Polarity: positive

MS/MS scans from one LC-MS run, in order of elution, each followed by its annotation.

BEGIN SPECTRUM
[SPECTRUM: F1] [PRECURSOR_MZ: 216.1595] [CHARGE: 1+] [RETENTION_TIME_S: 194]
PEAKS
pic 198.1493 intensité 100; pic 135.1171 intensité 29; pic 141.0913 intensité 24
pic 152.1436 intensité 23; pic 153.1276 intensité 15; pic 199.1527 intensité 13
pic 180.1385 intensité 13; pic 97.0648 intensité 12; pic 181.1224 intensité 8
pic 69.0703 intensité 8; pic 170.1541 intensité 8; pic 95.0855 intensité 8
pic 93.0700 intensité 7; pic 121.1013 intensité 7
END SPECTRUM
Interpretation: Likely formula C11H21NO3 ([M+H]+, ion C11H22NO3+). Confidence 0.97.
Structure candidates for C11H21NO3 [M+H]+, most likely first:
11-amino-11-oxoundecanoic acid, NC(=O)CCCCCCCCCC(=O)O (in silico) 0.19
11-amino-2-oxoundecanoic acid, NCCCCCCCCCC(=O)C(=O)O 0.03
other 0.78
Peak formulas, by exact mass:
m/z 69.0703 C5H9+
m/z 93.0700 C7H9+
m/z 95.0855 C7H11+
m/z 97.0648 C6H9O+
m/z 121.1013 C9H13+
m/z 135.1171 C10H15+
m/z 141.0913 C8H13O2+
m/z 152.1436 C10H18N+
m/z 153.1276 C10H17O+
m/z 170.1541 C10H20NO+
m/z 180.1385 C11H18NO+
m/z 181.1224 C11H17O2+
m/z 198.1493 C11H20NO2+

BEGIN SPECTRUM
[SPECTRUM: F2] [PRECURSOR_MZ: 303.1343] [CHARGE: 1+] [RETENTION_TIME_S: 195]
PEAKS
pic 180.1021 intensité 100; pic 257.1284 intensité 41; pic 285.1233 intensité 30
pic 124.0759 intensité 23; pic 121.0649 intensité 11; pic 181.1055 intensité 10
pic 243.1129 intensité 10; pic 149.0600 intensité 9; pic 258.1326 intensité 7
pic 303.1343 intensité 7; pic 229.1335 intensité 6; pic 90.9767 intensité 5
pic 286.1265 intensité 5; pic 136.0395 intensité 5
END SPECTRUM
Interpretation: The ion is C16H19N2O4+. Confidence 0.99.
Peak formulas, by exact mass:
m/z 121.0649 C8H9O+
m/z 124.0759 C7H10NO+
m/z 136.0395 C7H6NO2+
m/z 149.0600 C9H9O2+
m/z 180.1021 C10H14NO2+
m/z 229.1335 C14H17N2O+
m/z 243.1129 C14H15N2O2+
m/z 257.1284 C15H17N2O2+
m/z 285.1233 C16H17N2O3+
m/z 303.1343 precursor

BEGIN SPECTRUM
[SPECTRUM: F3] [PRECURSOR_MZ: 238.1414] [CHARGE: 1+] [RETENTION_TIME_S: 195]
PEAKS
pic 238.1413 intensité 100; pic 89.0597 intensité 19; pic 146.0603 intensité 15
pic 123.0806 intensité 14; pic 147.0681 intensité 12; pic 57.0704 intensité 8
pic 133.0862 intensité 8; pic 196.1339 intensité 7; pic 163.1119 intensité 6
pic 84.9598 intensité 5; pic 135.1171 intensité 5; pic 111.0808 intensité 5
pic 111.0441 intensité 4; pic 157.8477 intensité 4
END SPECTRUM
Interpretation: Likely formula C11H21NO3 ([M+Na]+, ion C11H21NNaO3+). This ion alone may not settle the call. Confidence 0.93.
Peak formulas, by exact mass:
m/z 57.0704 C4H9+
m/z 111.0441 C6H7O2+
m/z 111.0808 C7H11O+
m/z 123.0806 C8H11O+
m/z 135.1171 C10H15+
m/z 163.1119 C11H15O+
m/z 196.1339 C11H18NO2+
m/z 238.1413 precursor

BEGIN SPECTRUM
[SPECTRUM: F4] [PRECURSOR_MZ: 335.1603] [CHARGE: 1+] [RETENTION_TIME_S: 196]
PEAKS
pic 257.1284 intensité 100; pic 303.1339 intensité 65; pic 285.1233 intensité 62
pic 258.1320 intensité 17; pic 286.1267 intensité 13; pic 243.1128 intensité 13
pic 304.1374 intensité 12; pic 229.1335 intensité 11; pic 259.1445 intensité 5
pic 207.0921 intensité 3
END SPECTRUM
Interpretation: Likely formula C17H22N2O5 ([M+H]+, ion C17H23N2O5+). Confidence 0.99.
Peak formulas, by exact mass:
m/z 229.1335 C14H17N2O+
m/z 243.1128 C14H15N2O2+
m/z 257.1284 C15H17N2O2+
m/z 259.1445 C15H19N2O2+
m/z 285.1233 C16H17N2O3+
m/z 303.1339 C16H19N2O4+

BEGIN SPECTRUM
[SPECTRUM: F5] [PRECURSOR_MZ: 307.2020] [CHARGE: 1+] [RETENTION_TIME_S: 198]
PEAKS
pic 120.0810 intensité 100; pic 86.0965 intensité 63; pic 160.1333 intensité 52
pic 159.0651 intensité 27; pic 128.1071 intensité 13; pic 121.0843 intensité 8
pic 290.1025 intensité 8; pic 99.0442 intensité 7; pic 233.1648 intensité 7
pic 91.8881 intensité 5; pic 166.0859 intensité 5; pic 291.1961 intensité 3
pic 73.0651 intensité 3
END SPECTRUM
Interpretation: Likely formula C17H26N2O3 ([M+H]+, ion C17H27N2O3+). Likely class: Carboxylic acids and derivatives. Confidence 0.94.
Structure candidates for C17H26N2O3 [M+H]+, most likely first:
CCOC(=O)C(CC(C)C)NC(=O)C(N)Cc1ccccc1 (in silico) 0.20
other 0.80
Peak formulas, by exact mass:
m/z 86.0965 C5H12N+
m/z 99.0442 C5H7O2+
m/z 120.0810 C8H10N+
m/z 128.1071 C7H14NO+
m/z 160.1333 C8H18NO2+
m/z 166.0859 C9H12NO2+
m/z 233.1648 C14H21N2O+

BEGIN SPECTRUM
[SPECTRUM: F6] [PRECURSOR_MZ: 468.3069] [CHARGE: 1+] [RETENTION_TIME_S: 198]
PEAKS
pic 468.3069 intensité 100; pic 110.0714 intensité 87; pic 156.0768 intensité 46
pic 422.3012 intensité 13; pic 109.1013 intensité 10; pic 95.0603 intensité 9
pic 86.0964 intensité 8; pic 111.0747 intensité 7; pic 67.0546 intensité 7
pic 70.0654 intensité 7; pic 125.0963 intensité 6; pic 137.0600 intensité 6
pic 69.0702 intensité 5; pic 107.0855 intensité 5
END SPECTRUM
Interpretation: Likely formula C24H41N3O6 ([M+H]+, ion C24H42N3O6+). Confidence 0.92.
Peak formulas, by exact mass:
m/z 67.0546 C5H7+
m/z 69.0702 C5H9+
m/z 70.0654 C4H8N+
m/z 86.0964 C5H12N+
m/z 95.0603 C5H7N2+
m/z 107.0855 C8H11+
m/z 109.1013 C8H13+
m/z 110.0714 C5H8N3+
m/z 125.0963 C8H13O+
m/z 137.0600 C8H9O2+
m/z 156.0768 C6H10N3O2+
m/z 422.3012 C23H40N3O4+
m/z 468.3069 precursor

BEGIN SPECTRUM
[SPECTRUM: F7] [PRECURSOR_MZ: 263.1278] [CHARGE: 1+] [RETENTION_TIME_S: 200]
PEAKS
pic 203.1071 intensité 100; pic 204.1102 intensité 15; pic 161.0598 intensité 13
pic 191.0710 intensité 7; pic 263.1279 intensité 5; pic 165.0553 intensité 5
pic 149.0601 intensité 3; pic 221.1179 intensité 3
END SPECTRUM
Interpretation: The ion is C15H19O4+. Confidence 1.00.
Peak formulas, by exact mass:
m/z 161.0598 C10H9O2+
m/z 165.0553 C9H9O3+
m/z 191.0710 C11H11O3+
m/z 203.1071 C13H15O2+
m/z 263.1279 precursor

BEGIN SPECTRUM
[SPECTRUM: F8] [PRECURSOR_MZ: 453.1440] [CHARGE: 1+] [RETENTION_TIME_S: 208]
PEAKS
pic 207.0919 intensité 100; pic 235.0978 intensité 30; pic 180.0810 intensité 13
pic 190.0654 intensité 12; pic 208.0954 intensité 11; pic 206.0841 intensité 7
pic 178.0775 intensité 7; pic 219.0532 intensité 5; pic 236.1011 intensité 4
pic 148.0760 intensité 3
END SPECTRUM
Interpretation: The ion is C22H22ClN6O3+. Confidence 0.93.
Peak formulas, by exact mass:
m/z 180.0810 C13H10N+
m/z 190.0654 C14H8N+
m/z 207.0919 C14H11N2+
m/z 219.0532 C8H12ClN2O3+
m/z 235.0978 C14H11N4+

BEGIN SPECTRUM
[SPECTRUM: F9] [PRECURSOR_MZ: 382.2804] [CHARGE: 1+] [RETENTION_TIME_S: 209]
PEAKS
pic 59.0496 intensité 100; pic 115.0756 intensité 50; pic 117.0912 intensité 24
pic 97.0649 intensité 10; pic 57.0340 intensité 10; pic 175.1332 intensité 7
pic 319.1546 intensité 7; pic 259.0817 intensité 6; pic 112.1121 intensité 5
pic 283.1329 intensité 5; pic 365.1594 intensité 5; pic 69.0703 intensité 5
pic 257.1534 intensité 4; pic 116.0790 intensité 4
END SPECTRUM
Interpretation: Likely formula C18H36O7 ([M+NH4]+, ion C18H40NO7+). Confidence 0.96.
Peak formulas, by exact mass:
m/z 57.0340 C3H5O+
m/z 59.0496 C3H7O+
m/z 69.0703 C5H9+
m/z 97.0649 C6H9O+
m/z 115.0756 C6H11O2+
m/z 117.0912 C6H13O2+
m/z 175.1332 C9H19O3+

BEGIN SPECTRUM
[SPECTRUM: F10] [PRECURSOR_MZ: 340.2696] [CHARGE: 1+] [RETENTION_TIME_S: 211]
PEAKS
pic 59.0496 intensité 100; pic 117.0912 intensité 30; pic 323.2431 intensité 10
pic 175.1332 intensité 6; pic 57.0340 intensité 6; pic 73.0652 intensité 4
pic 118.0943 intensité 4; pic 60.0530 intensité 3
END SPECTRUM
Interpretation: Likely formula C16H34O6 ([M+NH4]+, ion C16H38NO6+). Confidence 0.98.
Structure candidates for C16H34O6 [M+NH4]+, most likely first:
COCC(C)OCC(C)OCC(C)OCC(C)OCC(C)O 0.10
COC(C)COC(C)COC(C)COC(C)COC(C)CO 0.10
other 0.80
Peak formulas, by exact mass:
m/z 57.0340 C3H5O+
m/z 59.0496 C3H7O+
m/z 117.0912 C6H13O2+
m/z 175.1332 C9H19O3+
m/z 323.2431 C16H35O6+

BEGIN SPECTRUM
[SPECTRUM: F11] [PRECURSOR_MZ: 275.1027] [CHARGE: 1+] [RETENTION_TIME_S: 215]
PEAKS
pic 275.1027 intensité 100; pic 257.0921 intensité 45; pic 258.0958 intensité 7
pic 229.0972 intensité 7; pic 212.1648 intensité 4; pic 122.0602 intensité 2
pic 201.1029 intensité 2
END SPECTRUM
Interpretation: Likely formula C14H14N2O4 ([M+H]+, ion C14H15N2O4+). Confidence 0.95.
Peak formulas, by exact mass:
m/z 122.0602 C7H8NO+
m/z 229.0972 C13H13N2O2+
m/z 257.0921 C14H13N2O3+
m/z 275.1027 precursor

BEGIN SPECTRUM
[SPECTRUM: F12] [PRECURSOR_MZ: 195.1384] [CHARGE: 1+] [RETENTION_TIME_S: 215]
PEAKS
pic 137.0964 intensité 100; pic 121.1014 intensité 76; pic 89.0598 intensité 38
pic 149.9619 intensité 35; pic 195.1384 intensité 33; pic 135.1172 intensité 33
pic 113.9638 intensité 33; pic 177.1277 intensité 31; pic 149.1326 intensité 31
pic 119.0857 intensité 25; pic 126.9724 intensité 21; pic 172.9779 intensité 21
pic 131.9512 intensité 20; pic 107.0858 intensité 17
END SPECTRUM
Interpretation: The ion is C12H19O2+. Confidence 0.99.
Peak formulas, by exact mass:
m/z 107.0858 C8H11+
m/z 119.0857 C9H11+
m/z 121.1014 C9H13+
m/z 135.1172 C10H15+
m/z 137.0964 C9H13O+
m/z 149.1326 C11H17+
m/z 177.1277 C12H17O+
m/z 195.1384 precursor

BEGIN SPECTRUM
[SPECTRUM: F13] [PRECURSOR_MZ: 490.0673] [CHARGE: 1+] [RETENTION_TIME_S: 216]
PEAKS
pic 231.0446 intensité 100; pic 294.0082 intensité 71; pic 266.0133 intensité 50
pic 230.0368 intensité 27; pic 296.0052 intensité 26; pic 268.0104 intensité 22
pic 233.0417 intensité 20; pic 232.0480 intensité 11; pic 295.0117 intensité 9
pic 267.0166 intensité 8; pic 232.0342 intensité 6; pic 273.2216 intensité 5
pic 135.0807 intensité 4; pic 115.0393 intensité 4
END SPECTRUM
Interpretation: Not annotated.

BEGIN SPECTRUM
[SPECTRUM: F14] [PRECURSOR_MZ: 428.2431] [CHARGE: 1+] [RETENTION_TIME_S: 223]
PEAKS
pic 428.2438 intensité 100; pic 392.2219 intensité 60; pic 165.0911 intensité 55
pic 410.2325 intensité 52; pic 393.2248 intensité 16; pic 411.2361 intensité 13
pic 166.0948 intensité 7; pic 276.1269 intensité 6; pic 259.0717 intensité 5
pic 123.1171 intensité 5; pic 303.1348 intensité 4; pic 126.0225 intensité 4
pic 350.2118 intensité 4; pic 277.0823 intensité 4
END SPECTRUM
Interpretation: The ion is C25H34NO5+. Confidence 0.96.
Peak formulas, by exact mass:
m/z 123.1171 C9H15+
m/z 165.0911 C10H13O2+
m/z 350.2118 C23H28NO2+
m/z 392.2219 C25H30NO3+
m/z 410.2325 C25H32NO4+
m/z 428.2438 precursor

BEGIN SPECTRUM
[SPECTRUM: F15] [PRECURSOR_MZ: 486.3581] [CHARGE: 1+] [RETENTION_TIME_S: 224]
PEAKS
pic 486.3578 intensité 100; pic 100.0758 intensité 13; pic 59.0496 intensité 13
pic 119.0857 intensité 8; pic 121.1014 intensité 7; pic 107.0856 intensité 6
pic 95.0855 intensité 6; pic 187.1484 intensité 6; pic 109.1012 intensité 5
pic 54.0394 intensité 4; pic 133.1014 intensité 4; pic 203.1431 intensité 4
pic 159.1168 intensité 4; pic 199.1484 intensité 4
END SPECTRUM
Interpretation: Tentative composition C30H48NO4+. Confidence 0.80.
Peak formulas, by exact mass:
m/z 59.0496 C3H7O+
m/z 95.0855 C7H11+
m/z 100.0758 C5H10NO+
m/z 107.0856 C8H11+
m/z 109.1012 C8H13+
m/z 119.0857 C9H11+
m/z 121.1014 C9H13+
m/z 133.1014 C10H13+
m/z 159.1168 C12H15+
m/z 187.1484 C14H19+
m/z 199.1484 C15H19+
m/z 203.1431 C14H19O+
m/z 486.3578 precursor

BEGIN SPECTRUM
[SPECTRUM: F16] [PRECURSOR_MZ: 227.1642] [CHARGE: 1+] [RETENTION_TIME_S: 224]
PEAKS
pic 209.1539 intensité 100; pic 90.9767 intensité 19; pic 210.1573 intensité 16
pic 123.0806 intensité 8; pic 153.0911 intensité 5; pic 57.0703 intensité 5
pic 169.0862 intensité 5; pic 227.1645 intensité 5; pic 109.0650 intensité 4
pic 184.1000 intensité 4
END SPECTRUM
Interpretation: The ion is C13H23O3+. Confidence 1.00.
Peak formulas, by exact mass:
m/z 57.0703 C4H9+
m/z 123.0806 C8H11O+
m/z 153.0911 C9H13O2+
m/z 169.0862 C9H13O3+
m/z 209.1539 C13H21O2+
m/z 227.1645 precursor

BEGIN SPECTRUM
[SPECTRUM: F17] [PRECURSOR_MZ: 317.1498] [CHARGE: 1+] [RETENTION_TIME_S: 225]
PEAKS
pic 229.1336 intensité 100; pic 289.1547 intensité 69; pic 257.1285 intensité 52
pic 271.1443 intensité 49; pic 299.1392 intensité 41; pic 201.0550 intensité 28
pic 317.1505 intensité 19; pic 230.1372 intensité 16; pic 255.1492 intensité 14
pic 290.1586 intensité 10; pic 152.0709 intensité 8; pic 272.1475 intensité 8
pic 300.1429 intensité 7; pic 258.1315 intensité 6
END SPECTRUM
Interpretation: Likely formula C17H20N2O4 ([M+H]+, ion C17H21N2O4+). Confidence 0.83.
Structure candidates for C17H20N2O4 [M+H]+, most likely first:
CCC1=C(C)C(=O)NC1=Cc1[nH]c(C=O)c(CCC(=O)O)c1C (in silico) 0.11
CCC1=C(C)C(=Cc2[nH]c(C=O)c(CCC(=O)O)c2C)NC1=O (in silico) 0.05
other 0.84
Peak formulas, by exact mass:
m/z 152.0709 C8H10NO2+
m/z 201.0550 C12H9O3+
m/z 229.1336 C14H17N2O+
m/z 255.1492 C16H19N2O+
m/z 257.1285 C15H17N2O2+
m/z 271.1443 C16H19N2O2+
m/z 289.1547 C16H21N2O3+
m/z 299.1392 C17H19N2O3+
m/z 317.1505 precursor

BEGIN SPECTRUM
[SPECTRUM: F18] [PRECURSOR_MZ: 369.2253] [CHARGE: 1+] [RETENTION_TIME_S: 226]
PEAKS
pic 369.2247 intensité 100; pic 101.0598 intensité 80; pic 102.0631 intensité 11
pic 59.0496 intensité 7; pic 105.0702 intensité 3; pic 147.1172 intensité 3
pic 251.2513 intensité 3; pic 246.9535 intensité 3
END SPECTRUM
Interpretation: Likely formula C18H34O6 ([M+Na]+, ion C18H34NaO6+). This ion alone may not settle the call. Confidence 0.92.
Peak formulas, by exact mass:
m/z 59.0496 C3H7O+
m/z 101.0598 C5H9O2+
m/z 105.0702 C8H9+
m/z 369.2247 precursor

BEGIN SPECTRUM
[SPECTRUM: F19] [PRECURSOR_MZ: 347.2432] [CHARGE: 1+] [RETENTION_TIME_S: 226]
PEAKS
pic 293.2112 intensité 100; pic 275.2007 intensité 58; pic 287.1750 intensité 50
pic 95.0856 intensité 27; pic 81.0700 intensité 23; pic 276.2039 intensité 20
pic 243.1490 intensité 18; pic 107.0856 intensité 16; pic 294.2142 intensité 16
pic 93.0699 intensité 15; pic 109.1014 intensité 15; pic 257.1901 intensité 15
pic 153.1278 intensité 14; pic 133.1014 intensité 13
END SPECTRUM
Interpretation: Likely formula C18H34O6 ([M+H]+, ion C18H35O6+). Confidence 0.96.
Peak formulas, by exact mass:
m/z 81.0700 C6H9+
m/z 93.0699 C7H9+
m/z 95.0856 C7H11+
m/z 107.0856 C8H11+
m/z 109.1014 C8H13+
m/z 133.1014 C10H13+
m/z 153.1278 C10H17O+
m/z 257.1901 C18H25O+
m/z 275.2007 C18H27O2+
m/z 293.2112 C18H29O3+

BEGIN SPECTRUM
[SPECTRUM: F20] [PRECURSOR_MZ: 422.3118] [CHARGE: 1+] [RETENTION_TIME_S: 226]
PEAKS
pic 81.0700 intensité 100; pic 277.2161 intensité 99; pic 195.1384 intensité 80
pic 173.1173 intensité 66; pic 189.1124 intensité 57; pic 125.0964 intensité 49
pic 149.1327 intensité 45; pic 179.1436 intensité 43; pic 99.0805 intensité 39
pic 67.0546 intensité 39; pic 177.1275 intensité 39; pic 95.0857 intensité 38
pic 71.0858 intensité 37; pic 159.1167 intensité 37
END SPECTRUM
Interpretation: The ion is C21H44NO7+. Likely class: Fatty Acyls. Confidence 0.97.
Peak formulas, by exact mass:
m/z 67.0546 C5H7+
m/z 71.0858 C5H11+
m/z 81.0700 C6H9+
m/z 95.0857 C7H11+
m/z 99.0805 C6H11O+
m/z 125.0964 C8H13O+
m/z 149.1327 C11H17+
m/z 159.1167 C12H15+
m/z 173.1173 C9H17O3+
m/z 177.1275 C12H17O+
m/z 179.1436 C12H19O+
m/z 189.1124 C9H17O4+
m/z 195.1384 C12H19O2+
m/z 277.2161 C18H29O2+
